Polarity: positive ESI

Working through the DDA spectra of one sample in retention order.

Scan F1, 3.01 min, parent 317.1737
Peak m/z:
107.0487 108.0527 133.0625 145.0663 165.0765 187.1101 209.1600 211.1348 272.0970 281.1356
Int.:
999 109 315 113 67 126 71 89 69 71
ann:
[C7H7O+] - - - - - - - - -
The ion is C19H25O4+.

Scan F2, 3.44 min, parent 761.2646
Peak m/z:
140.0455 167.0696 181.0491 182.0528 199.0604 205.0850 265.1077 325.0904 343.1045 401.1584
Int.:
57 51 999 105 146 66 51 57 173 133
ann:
- [C9H11O3+] [C9H9O4+] - [C9H11O5+] [C12H13O3+] [C14H17O5+] [C15H17O8+] - [C22H25O7+]
Likely formula C37H44O17 ([M+H]+, ion C37H45O17+). Class: Lignan glycosides.
Chance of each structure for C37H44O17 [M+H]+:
  21% COc1cc(C(=O)OCC2OC(Oc3c(OC)cc(C4OCC5C(c6cc(OC)c(O)c(OC)c6)OCC45)cc3OC)C(O)C(O)C2O)cc(OC)c1O (in silico)
  79% something else

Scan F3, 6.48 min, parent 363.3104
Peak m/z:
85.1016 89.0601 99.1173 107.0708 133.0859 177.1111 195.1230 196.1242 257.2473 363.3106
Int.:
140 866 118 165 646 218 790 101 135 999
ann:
[C6H13+] - [C7H15+] [C4H11O3+] - - [C8H19O5+] - [C16H33O2+] [C20H43O5+ (precursor)]
The ion is C20H43O5+. Class: Organooxygen compounds.

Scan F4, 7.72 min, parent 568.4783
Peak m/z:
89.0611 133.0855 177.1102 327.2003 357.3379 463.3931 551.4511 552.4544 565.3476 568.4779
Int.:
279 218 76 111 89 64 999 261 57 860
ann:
- - - [C14H31O8+] - - [C30H63O8+ (NH3 lost)] - - [C30H66NO8+ (precursor)]
The ion is C30H66NO8+. Another ion of the same compound would help confirm this.

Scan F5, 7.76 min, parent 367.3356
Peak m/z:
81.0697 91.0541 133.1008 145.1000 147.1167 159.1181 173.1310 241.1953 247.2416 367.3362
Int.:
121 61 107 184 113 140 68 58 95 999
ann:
[C6H9+] [C7H7+] [C10H13+] [C11H13+] [C11H15+] - - [C18H25+] [C18H31+] [C27H43+ (precursor)]
The ion is C27H43+. Class: Steroids and steroid derivatives.
Chance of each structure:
  26% 22R-hydroxycholesterol (LMST01010086), CC(C)CCC(O)C(C)C1CCC2C3CC=C4CC(O)CCC4(C)C3CCC12C as [M+H-2H2O]+
  15% cholest-5-ene-3beta,24-diol, CC(C)C(O)CCC(C)C1CCC2C3CC=C4CC(O)CCC4(C)C3CCC12C as [M+H-2H2O]+
  8% 20S-Hydroxycholesterol, CC(C)CCCC(C)(O)C1CCC2C3CC=C4CC(O)CCC4(C)C3CCC21C as [M+H-2H2O]+
  8% CC(C)=CCCC(C)C1CCC2C3CC=C4C=CCCC4(C)C3CCC12C as [M+H]+
  43% something else
